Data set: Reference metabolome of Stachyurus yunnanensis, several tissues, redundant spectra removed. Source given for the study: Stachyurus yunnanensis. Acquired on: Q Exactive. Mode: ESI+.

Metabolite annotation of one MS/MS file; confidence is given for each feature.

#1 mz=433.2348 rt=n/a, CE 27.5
[55.0550, 15.2] "C4H7+"
[57.0344, 12.6] "C3H5O+"
[67.0550, 65.3] "C5H7+"
[69.0707, 12.5] "C5H9+"
[79.0549, 40.3] "C6H7+"
[81.0705, 64.9] "C6H9+"
[91.0547, 19.1] "C7H7+"
[93.0704, 51.0] "C7H9+"
[95.0860, 54.9] "C7H11+"
[98.9846, 97.4] "H4O4P+"
[105.0702, 15.7] "C8H9+"
[107.0860, 30.2] "C8H11+"
[109.1015, 23.4] "C8H13+"
[119.0859, 15.8] "C9H11+"
[121.1014, 22.2] "C9H13+"
[131.0856, 14.4] "C10H11+"
[135.1169, 16.7] "C10H15+"
[145.1014, 11.9] "C11H13+"
[149.1324, 14.0] "C11H17+"
[173.0208, 14.8] "C3H10O6P+"
[261.2214, 53.1] "C18H29O+ (loss of C3H9O6P)"
[335.2578, 100.0] "C21H35O3+ (loss of H3PO4)"
C21H38O7P+; most likely C21H37O7P as [M+H]+. No structure assigned. Class: Glycerophospholipids. Estimated probability 0.92.

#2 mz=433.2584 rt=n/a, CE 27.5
[55.0551, 40.6] "C4H7+"
[67.0550, 37.9] "C5H7+"
[79.0549, 50.9] "C6H7+"
[81.0705, 39.9] "C6H9+"
[91.0548, 44.2] "C7H7+"
[93.0704, 35.4] "C7H9+"
[95.0497, 34.1] "C6H7O+"
[97.1016, 25.5] "C7H13+"
[105.0703, 32.4] "C8H9+"
[107.0860, 22.7] "C8H11+"
[117.0701, 20.0] "C9H9+"
[121.0649, 17.4] "C8H9O+"
[129.0699, 26.1] "C10H9+"
[131.0855, 27.4] "C10H11+"
[145.0649, 22.1] "C10H9O+"
[145.1010, 17.9] "C11H13+"
[149.0962, 21.6] "C10H13O+"
[171.1164, 18.5] "C13H15+"
[323.2003, 22.4] "C22H27O2+ (loss of C3H10O4)"
[341.2109, 100.0] "C22H29O3+ (loss of C3H8O3)"
[415.2480, 36.0] "C25H35O5+ (loss of H2O)"
[433.2591, 67.7] "precursor"
The ion is C25H37O6+. Estimated probability 1.00.

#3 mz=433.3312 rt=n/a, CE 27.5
[67.0550, 16.5] "C5H7+"
[69.0706, 53.0] "C5H9+"
[81.0705, 47.9] "C6H9+"
[93.0704, 23.6] "C7H9+"
[95.0860, 32.4] "C7H11+"
[99.0809, 18.1] "C6H11O+"
[105.0702, 26.9] "C8H9+"
[107.0859, 25.7] "C8H11+"
[109.1016, 19.7] "C8H13+"
[121.1015, 15.2] "C9H13+"
[131.0857, 15.7] "C10H11+"
[133.1013, 15.1] "C10H13+"
[145.1012, 16.5] "C11H13+"
[147.1166, 18.4] "C11H15+"
[159.1168, 15.1] "C12H15+"
[253.1954, 17.5]
[271.2062, 15.5] "C19H27O+ (loss of C8H18O3)"
[287.0549, 50.1]
[287.1998, 17.3] "C19H27O2+ (loss of C8H18O2)"
[397.3096, 28.7] "C27H41O2+ (loss of 2 H2O)"
[415.3202, 100.0] "C27H43O3+ (loss of H2O)"
[433.3311, 26.7] "precursor"
The ion is C27H45O4+. Estimated probability 1.00.

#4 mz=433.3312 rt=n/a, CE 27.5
[67.0550, 16.5] "C5H7+"
[69.0706, 53.0] "C5H9+"
[81.0705, 47.9] "C6H9+"
[93.0704, 23.6] "C7H9+"
[95.0860, 32.4] "C7H11+"
[99.0809, 18.1] "C6H11O+"
[105.0702, 26.9] "C8H9+"
[107.0859, 25.7] "C8H11+"
[109.1016, 19.7] "C8H13+"
[121.1015, 15.2] "C9H13+"
[131.0857, 15.7] "C10H11+"
[133.1013, 15.1] "C10H13+"
[145.1012, 16.5] "C11H13+"
[147.1166, 18.4] "C11H15+"
[159.1168, 15.1] "C12H15+"
[253.1954, 17.5]
[271.2062, 15.5] "C19H27O+ (loss of C8H18O3)"
[287.0549, 50.1]
[287.1998, 17.3] "C19H27O2+ (loss of C8H18O2)"
[397.3096, 28.7] "C27H41O2+ (loss of 2 H2O)"
[415.3202, 100.0] "C27H43O3+ (loss of H2O)"
[433.3311, 26.7] "precursor"
The ion is C27H45O4+. Estimated probability 1.00.

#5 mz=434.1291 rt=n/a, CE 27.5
[55.0186, 14.0] "C3H3O+"
[69.0343, 39.6] "C4H5O+"
[70.0657, 19.4]
[73.0290, 11.5] "C3H5O2+"
[81.0341, 33.3] "C5H5O+"
[85.0290, 100.0] "C4H5O2+"
[87.0082, 38.9] "C3H3O3+"
[93.0703, 21.1] "C7H9+"
[97.0288, 85.7] "C5H5O2+"
[99.0445, 24.2] "C5H7O2+"
[105.0185, 34.8] "C3H5O4+"
[105.0702, 12.6] "C8H9+"
[109.0287, 33.5] "C6H5O2+"
[112.0760, 14.9]
[121.1013, 12.9] "C9H13+"
[127.0389, 86.6] "C6H7O3+"
[137.0231, 29.4] "C7H5O3+"
[140.0707, 10.7]
[145.0494, 55.9] "C6H9O4+"
[159.0284, 29.7] "C6H7O5+"
[167.0701, 10.0] "C9H11O3+"
[169.0496, 29.0] "C8H9O4+"
The ion is C17H24NO12+. Estimated probability 0.99.

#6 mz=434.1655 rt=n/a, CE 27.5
[69.0343, 7.1] "C4H5O+"
[79.0186, 4.7] "C5H3O+"
[81.0341, 11.6] "C5H5O+"
[81.0704, 3.8]
[85.0290, 12.3] "C4H5O2+"
[97.0289, 10.4] "C5H5O2+"
[109.0287, 7.3] "C6H5O2+"
[121.0285, 6.3] "C7H5O2+"
[127.0391, 11.7] "C6H7O3+"
[137.0597, 3.6]
[143.0338, 5.1] "C6H7O4+"
[145.0492, 4.5] "C6H9O4+"
[151.0753, 6.5] "C9H11O2+"
[153.0181, 100.0] "C7H5O4+"
[163.0753, 3.6]
[171.0288, 11.7] "C7H7O5+"
[201.1630, 4.6]
[209.1170, 10.9] "C12H17O3+"
[219.1371, 5.3]
[237.1116, 5.6] "C13H17O4+ (loss of C5H11NO7)"
[297.0604, 9.3]
[315.0706, 10.2] "C13H15O9+ (loss of C5H13NO2)"
C18H28NO11+; most likely C18H24O11 as [M+NH4]+. No structure assigned. Estimated probability 0.94.

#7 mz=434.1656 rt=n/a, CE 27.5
[69.0342, 3.7]
[81.0341, 2.3]
[85.0290, 10.8] "C4H5O2+"
[97.0290, 3.1]
[107.0495, 100.0] "C7H7O+"
[108.0529, 2.2]
[127.0391, 2.9]
[131.0493, 2.7]
[145.0494, 2.6]
[153.0183, 9.9] "C7H5O4+"
[177.0548, 7.0] "C10H9O3+"
[187.0385, 4.6] "C11H7O3+"
[195.0652, 16.4] "C10H11O4+"
[205.0498, 2.1]
[209.0808, 44.1] "C11H13O4+"
[219.0650, 17.8] "C12H11O4+"
[237.0752, 5.3] "C12H13O5+ (loss of C6H15NO6)"
[255.0864, 5.7] "C12H15O6+ (loss of C6H13NO5)"
[272.0651, 2.3]
C18H28NO11+; most likely C18H24O11 as [M+NH4]+. No structure assigned. Estimated probability 0.81.

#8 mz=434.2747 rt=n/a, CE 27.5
[69.0707, 32.1] "C5H9+"
[71.0498, 45.3] "C4H7O+"
[81.0704, 69.8] "C6H9+"
[85.0289, 47.1] "C4H5O2+"
[93.0704, 76.7] "C7H9+"
[95.0860, 75.2] "C7H11+"
[105.0702, 76.2] "C8H9+"
[107.0859, 60.1] "C8H11+"
[109.1015, 37.3] "C8H13+"
[119.0856, 36.3] "C9H11+"
[121.1014, 35.3] "C9H13+"
[130.0498, 100.0]
[133.1010, 86.1] "C10H13+"
[143.1064, 35.4] "C8H15O2+"
[145.1008, 32.8] "C11H13+"
[147.1166, 40.0] "C11H15+"
[149.1323, 59.8] "C11H17+"
[167.0701, 40.6] "C9H11O3+"
[167.1430, 81.5] "C11H19O+"
[176.1433, 36.6] "C12H18N+"
[208.1696, 48.5] "C13H22NO+"
[219.1736, 75.3]
The ion is C21H40NO8+. Estimated probability 1.00.

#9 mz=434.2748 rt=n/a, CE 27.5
[69.0343, 16.2] "C4H5O+"
[69.0707, 16.7] "C5H9+"
[71.0499, 25.5] "C4H7O+"
[79.0549, 14.8] "C6H7+"
[81.0705, 32.7] "C6H9+"
[85.0288, 20.0] "C4H5O2+"
[91.0549, 14.7] "C7H7+"
[93.0703, 38.0] "C7H9+"
[95.0860, 40.4] "C7H11+"
[105.0701, 41.8] "C8H9+"
[107.0859, 42.1] "C8H11+"
[109.1016, 24.2] "C8H13+"
[119.0858, 26.1] "C9H11+"
[121.1014, 25.1] "C9H13+"
[133.1012, 45.3] "C10H13+"
[147.1169, 31.7] "C11H15+"
[149.1324, 30.2] "C11H17+"
[167.0701, 30.6] "C9H11O3+"
[167.1430, 100.0] "C11H19O+"
[187.0754, 32.9] "C12H11O2+"
[219.1745, 27.6] "C15H23O+"
[241.1255, 39.9]
C21H40NO8+; most likely C21H36O8 as [M+NH4]+. No structure assigned. Estimated probability 0.94.

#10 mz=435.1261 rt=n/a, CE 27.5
[67.0551, 1.2]
[81.0705, 1.5]
[95.0860, 1.1]
[107.0855, 1.0]
[109.1015, 1.8]
[121.0285, 1.1]
[137.0600, 1.0]
[167.0704, 1.4]
[181.0502, 1.8]
[186.0650, 1.3]
[187.0730, 1.3]
[227.0515, 3.1]
[271.0428, 2.9] "C9H12NaO8+ (loss of C10H12O2)"
[349.1247, 6.7]
[373.1263, 1.6]
[391.1360, 46.2] "C18H24NaO8+ (loss of CO2)"
[392.1377, 2.6]
[435.1259, 100.0] "precursor"
C19H24NaO10+; most likely C19H24O10 as [M+Na]+. No structure assigned. Estimated probability 0.95.
Structure candidates for C19H24O10 [M+Na]+, most likely first: C=CCc1ccc(OC2OC(COC(=O)CC(=O)O)C(O)C(O)C2O)c(OC)c1, p=0.45; none of these, p=0.55

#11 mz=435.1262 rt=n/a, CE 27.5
[79.0548, 2.6]
[81.0705, 4.3] "C6H9+"
[91.0545, 2.3]
[93.0702, 5.4] "C7H9+"
[95.0862, 3.8] "C7H11+"
[105.0703, 2.7] "C8H9+"
[107.0861, 2.8] "C8H11+"
[109.1014, 4.1] "C8H13+"
[133.1016, 2.9] "C10H13+"
[167.0706, 7.2] "C9H11O3+"
[181.0491, 6.8] "C9H9O4+"
[186.0650, 5.8]
[203.0523, 2.8] "C6H12NaO6+"
[215.1430, 2.3]
[227.0522, 4.6] "C8H12NaO6+"
[233.0811, 4.6] "C13H13O4+"
[271.0428, 7.2] "C9H12NaO8+ (loss of C10H12O2)"
[349.1238, 7.9]
[391.1360, 65.9] "C18H24NaO8+ (loss of CO2)"
[392.1419, 3.0]
[417.1496, 2.7]
[435.1259, 100.0] "precursor"
C19H24NaO10+; most likely C19H24O10 as [M+Na]+. No structure assigned. Estimated probability 0.98.
Structure candidates for C19H24O10 [M+Na]+, most likely first: C=CCc1ccc(OC2OC(COC(=O)CC(=O)O)C(O)C(O)C2O)c(OC)c1, p=0.22; none of these, p=0.78

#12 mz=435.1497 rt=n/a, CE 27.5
[67.0551, 2.3]
[69.0342, 3.6]
[79.0182, 2.2]
[81.0342, 5.0] "C5H5O+"
[85.0291, 7.9] "C4H5O2+"
[85.0653, 2.4]
[97.0289, 4.0] "C5H5O2+"
[103.0760, 3.3]
[109.0288, 4.8] "C6H5O2+"
[121.0861, 3.0]
[125.0234, 2.2]
[127.0393, 7.9] "C6H7O3+"
[143.0337, 3.8]
[153.0182, 100.0] "C7H5O4+"
[154.0215, 2.1]
[171.0289, 11.0] "C7H7O5+"
[297.0600, 4.1]
[315.0711, 12.5] "C13H15O9+ (loss of C5H12O3)"
C18H27O12+; most likely C18H26O12 as [M+H]+. No structure assigned. Estimated probability 0.99.
